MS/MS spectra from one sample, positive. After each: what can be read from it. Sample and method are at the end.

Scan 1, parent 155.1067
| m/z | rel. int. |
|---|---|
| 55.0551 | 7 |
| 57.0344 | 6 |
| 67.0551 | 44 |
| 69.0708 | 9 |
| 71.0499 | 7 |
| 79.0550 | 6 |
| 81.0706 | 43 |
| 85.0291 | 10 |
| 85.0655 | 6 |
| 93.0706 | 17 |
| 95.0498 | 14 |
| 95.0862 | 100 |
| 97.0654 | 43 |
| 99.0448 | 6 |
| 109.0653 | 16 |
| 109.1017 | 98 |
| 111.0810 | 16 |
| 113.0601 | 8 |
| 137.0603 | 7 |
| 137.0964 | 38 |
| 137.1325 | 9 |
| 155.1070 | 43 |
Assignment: Likely formula C9H14O2 ([M+H]+, ion C9H15O2+). Confidence 0.82. Retention time: 13.3 min.
Peak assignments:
  155.1070 C9H15O2+ (precursor)
  137.0964 C9H13O+
  113.0601 C6H9O2+
  111.0810 C7H11O+
  109.1017 C8H13+
  109.0653 C7H9O+
  99.0448 C5H7O2+
  97.0654 C6H9O+
  95.0862 C7H11+
  95.0498 C6H7O+
  93.0706 C7H9+
  85.0655 C5H9O+
  85.0291 C4H5O2+
  81.0706 C6H9+
  79.0550 C6H7+
  71.0499 C4H7O+
  69.0708 C5H9+
  67.0551 C5H7+
  57.0344 C3H5O+
  55.0551 C4H7+
Ranked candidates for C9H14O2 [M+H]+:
  5-pent-1-enyloxolan-2-one, CCCC=CC1CCC(=O)O1, p=0.21
  none of these, p=0.79

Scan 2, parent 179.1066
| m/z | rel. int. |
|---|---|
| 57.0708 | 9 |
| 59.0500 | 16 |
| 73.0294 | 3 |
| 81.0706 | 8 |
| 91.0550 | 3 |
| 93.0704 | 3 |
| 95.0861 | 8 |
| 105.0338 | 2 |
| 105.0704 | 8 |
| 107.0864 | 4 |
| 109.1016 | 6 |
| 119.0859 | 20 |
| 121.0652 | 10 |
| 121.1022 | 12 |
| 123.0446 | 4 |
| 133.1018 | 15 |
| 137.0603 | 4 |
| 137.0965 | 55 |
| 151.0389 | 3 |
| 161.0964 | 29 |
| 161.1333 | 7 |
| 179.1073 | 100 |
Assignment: Composition C11H15O2+; not identified further. Confidence 1.00. Retention time: 13.4 min.
Peak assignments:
  179.1073 C11H15O2+ (precursor)
  161.0964 C11H13O+
  137.0965 C9H13O+
  137.0603 C8H9O2+
  133.1018 C10H13+
  123.0446 C7H7O2+
  121.1022 C9H13+
  121.0652 C8H9O+
  119.0859 C9H11+
  109.1016 C8H13+
  107.0864 C8H11+
  105.0704 C8H9+
  105.0338 C7H5O+
  95.0861 C7H11+
  93.0704 C7H9+
  91.0550 C7H7+
  81.0706 C6H9+
  73.0294 C3H5O2+
  59.0500 C3H7O+
  57.0708 C4H9+

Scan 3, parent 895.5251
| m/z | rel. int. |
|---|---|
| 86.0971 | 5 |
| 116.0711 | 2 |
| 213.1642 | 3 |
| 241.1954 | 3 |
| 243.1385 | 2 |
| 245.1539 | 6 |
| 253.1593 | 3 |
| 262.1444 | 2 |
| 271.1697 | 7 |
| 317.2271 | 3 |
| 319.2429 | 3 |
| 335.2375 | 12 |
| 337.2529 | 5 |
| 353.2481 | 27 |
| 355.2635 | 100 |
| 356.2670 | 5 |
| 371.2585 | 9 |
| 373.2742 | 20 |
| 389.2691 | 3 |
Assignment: Not annotated. Retention time: 13.3 min.

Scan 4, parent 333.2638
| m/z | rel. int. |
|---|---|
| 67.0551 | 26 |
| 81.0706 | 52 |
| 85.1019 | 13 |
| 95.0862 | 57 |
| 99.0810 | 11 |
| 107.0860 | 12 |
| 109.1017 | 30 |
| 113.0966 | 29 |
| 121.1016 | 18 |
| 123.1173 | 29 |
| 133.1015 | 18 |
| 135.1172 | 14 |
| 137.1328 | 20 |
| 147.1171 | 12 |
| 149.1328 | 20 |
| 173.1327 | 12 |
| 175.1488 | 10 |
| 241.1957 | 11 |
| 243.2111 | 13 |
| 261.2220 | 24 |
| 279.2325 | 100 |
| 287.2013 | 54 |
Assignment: Likely formula C18H36O5 ([M+H]+, ion C18H37O5+). Class: Fatty Acyls. Confidence 0.96. Retention time: 13.3 min.
Peak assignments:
  279.2325 C18H31O2+
  261.2220 C18H29O+
  243.2111 C18H27+
  175.1488 C13H19+
  173.1327 C13H17+
  149.1328 C11H17+
  147.1171 C11H15+
  137.1328 C10H17+
  135.1172 C10H15+
  133.1015 C10H13+
  123.1173 C9H15+
  121.1016 C9H13+
  113.0966 C7H13O+
  109.1017 C8H13+
  107.0860 C8H11+
  99.0810 C6H11O+
  95.0862 C7H11+
  85.1019 C6H13+
  81.0706 C6H9+
  67.0551 C5H7+
Ranked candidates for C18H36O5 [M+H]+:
  CCCCCC(O)C(O)CC(O)CCCCCCCCC(=O)O (in silico), p=0.05
  9,10,13-trihydroxystearic acid, CCCCCC(O)CCC(O)C(O)CCCCCCCC(=O)O, p=0.04
  9,12,13-trihydroxyoctadecanoic acid, CCCCCC(O)C(O)CCC(O)CCCCCCCC(=O)O (in silico), p=0.03
  none of these, p=0.88

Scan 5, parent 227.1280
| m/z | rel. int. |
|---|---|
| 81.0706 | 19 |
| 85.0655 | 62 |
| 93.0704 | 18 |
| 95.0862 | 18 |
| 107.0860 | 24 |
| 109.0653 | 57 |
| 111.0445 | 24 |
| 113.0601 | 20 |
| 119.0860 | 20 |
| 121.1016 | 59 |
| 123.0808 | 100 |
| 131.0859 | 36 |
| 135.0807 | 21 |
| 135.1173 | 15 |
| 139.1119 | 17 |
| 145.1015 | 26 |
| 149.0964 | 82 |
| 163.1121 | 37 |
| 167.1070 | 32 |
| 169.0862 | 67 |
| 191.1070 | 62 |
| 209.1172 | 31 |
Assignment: Composition C12H19O4+; not identified further. Confidence 1.00. Retention time: 13.4 min.
Peak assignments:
  209.1172 C12H17O3+
  191.1070 C12H15O2+
  169.0862 C9H13O3+
  167.1070 C10H15O2+
  163.1121 C11H15O+
  149.0964 C10H13O+
  145.1015 C11H13+
  139.1119 C9H15O+
  135.1173 C10H15+
  135.0807 C9H11O+
  131.0859 C10H11+
  123.0808 C8H11O+
  121.1016 C9H13+
  119.0860 C9H11+
  113.0601 C6H9O2+
  111.0445 C6H7O2+
  109.0653 C7H9O+
  107.0860 C8H11+
  95.0862 C7H11+
  93.0704 C7H9+
  85.0655 C5H9O+
  81.0706 C6H9+

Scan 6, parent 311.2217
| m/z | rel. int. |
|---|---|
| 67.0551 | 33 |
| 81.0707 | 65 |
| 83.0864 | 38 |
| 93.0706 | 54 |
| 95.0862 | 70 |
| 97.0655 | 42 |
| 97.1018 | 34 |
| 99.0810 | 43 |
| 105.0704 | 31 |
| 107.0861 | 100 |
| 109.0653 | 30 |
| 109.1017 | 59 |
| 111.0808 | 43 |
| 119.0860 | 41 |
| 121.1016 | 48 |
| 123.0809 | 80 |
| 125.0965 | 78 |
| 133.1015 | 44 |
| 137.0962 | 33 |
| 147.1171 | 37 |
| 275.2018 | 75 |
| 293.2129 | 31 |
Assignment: Composition C18H31O4+; not identified further. Class: Fatty Acyls. Confidence 1.00. Retention time: 13.3 min.
Peak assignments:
  293.2129 C18H29O3+
  275.2018 C18H27O2+
  147.1171 C11H15+
  137.0962 C9H13O+
  133.1015 C10H13+
  125.0965 C8H13O+
  123.0809 C8H11O+
  121.1016 C9H13+
  119.0860 C9H11+
  111.0808 C7H11O+
  109.1017 C8H13+
  109.0653 C7H9O+
  107.0861 C8H11+
  105.0704 C8H9+
  99.0810 C6H11O+
  97.1018 C7H13+
  97.0655 C6H9O+
  95.0862 C7H11+
  93.0706 C7H9+
  83.0864 C6H11+
  81.0707 C6H9+
  67.0551 C5H7+

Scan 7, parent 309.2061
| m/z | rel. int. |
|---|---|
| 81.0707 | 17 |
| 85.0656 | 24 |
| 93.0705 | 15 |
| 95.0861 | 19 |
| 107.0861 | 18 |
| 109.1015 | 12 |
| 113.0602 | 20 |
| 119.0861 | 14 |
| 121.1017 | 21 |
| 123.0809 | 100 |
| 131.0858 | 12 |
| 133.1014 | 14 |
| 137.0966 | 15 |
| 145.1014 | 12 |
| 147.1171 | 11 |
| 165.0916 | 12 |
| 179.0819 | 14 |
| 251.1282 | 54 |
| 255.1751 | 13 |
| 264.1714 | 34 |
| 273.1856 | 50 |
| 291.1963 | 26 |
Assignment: Composition C18H29O4+; not identified further. Confidence 1.00. Retention time: 13.4 min.
Peak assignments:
  291.1963 C18H27O3+
  273.1856 C18H25O2+
  255.1751 C18H23O+
  251.1282 C14H19O4+
  165.0916 C10H13O2+
  147.1171 C11H15+
  145.1014 C11H13+
  137.0966 C9H13O+
  133.1014 C10H13+
  131.0858 C10H11+
  123.0809 C8H11O+
  121.1017 C9H13+
  119.0861 C9H11+
  113.0602 C6H9O2+
  109.1015 C8H13+
  107.0861 C8H11+
  95.0861 C7H11+
  93.0705 C7H9+
  85.0656 C5H9O+
  81.0707 C6H9+

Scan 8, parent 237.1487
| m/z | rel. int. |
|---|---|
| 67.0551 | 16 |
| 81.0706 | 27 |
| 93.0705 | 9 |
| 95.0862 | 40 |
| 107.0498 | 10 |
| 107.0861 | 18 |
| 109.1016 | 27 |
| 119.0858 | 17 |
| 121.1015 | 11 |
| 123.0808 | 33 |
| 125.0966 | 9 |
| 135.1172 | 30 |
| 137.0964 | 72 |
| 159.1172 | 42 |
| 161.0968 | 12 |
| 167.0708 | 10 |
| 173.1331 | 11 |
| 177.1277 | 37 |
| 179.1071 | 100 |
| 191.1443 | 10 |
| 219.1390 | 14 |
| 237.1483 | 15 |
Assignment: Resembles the [M+H-2H2O]+ spectrum of Dihydroartemisinin (CC1CCC2C(C)C(O)OC3OC4(C)CCC1C32OO4, m/z 249.1485); the precursor differs by -C. Ion formula C14H21O3+. The formula is firmer than the structure. Retention time: 13.4 min.
Peak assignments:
  237.1483 C14H21O3+ (precursor)
  219.1390 C14H19O2+
  191.1443 C13H19O+
  179.1071 C11H15O2+
  177.1277 C12H17O+
  173.1331 C13H17+
  161.0968 C11H13O+
  159.1172 C12H15+
  137.0964 C9H13O+
  135.1172 C10H15+
  123.0808 C8H11O+
  121.1015 C9H13+
  119.0858 C9H11+
  109.1016 C8H13+
  107.0861 C8H11+
  95.0862 C7H11+
  93.0705 C7H9+
  81.0706 C6H9+
  67.0551 C5H7+

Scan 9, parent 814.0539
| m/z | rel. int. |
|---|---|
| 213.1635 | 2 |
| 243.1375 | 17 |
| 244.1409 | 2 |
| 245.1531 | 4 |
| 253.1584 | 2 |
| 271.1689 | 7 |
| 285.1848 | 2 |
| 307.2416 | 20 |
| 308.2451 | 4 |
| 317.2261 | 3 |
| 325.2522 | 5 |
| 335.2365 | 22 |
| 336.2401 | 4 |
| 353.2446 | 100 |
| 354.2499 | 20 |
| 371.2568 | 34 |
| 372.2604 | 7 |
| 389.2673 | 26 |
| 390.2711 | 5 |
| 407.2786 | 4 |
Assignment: No annotation. Retention time: 13.4 min.

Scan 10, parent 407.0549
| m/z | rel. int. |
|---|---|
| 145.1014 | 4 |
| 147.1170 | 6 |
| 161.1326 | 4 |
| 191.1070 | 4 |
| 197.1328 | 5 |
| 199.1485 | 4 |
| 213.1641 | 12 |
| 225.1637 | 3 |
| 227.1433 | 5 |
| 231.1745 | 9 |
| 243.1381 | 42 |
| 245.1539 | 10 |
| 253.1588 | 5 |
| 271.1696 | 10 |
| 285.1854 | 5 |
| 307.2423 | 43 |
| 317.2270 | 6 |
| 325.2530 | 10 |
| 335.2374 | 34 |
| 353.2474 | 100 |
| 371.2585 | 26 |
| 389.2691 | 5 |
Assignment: Unknown. Retention time: 13.4 min.

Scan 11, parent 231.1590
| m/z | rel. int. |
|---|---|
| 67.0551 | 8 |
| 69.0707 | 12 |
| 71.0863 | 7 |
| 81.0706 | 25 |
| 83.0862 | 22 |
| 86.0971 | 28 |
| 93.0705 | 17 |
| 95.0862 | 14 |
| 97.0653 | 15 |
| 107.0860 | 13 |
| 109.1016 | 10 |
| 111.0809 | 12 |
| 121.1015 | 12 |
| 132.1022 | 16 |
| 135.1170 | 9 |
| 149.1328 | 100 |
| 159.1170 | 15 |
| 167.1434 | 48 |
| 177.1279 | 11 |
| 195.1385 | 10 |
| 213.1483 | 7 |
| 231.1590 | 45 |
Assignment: Neutral formula C12H22O4 ([M+H]+); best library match Dodecanedioic acid, SMILES O=C(O)CCCCCCCCCCC(=O)O. In shorthand, FA 12:1;O2. Chain, branch and double-bond positions are not determined. Compound class: Lipids and lipid-like molecules / Fatty Acyls. Retention time: 13.4 min.
Peak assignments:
  231.1590 C12H23O4+ (precursor)
  213.1483 C12H21O3+
  195.1385 C12H19O2+
  177.1279 C12H17O+
  167.1434 C11H19O+
  159.1170 C12H15+
  149.1328 C11H17+
  135.1170 C10H15+
  121.1015 C9H13+
  111.0809 C7H11O+
  109.1016 C8H13+
  107.0860 C8H11+
  97.0653 C6H9O+
  95.0862 C7H11+
  93.0705 C7H9+
  83.0862 C6H11+
  81.0706 C6H9+
  71.0863 C5H11+
  69.0707 C5H9+
  67.0551 C5H7+

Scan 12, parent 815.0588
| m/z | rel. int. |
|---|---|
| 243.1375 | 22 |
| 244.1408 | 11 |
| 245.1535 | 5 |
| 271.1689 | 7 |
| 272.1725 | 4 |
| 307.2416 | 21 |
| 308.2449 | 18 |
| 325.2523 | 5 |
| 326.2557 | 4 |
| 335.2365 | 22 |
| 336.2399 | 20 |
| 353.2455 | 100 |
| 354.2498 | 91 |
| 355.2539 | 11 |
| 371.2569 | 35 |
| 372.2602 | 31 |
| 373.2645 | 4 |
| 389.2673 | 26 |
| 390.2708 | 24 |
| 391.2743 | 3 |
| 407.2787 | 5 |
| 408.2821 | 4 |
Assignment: No confident match or formula. Retention time: 13.4 min.

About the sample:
Sample origin: Mus musculus
Mass spectrometer: Q-Exactive
Preparation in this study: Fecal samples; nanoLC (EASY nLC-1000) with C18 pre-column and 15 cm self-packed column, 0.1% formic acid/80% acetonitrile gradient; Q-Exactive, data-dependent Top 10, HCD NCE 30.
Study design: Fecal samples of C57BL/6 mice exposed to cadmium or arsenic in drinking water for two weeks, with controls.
Strain: C57BL/6
Material: feces
Method: nanoLC Q-Exactive positive DDA
Medium: drinking water
Time: 2 weeks exposure
Title: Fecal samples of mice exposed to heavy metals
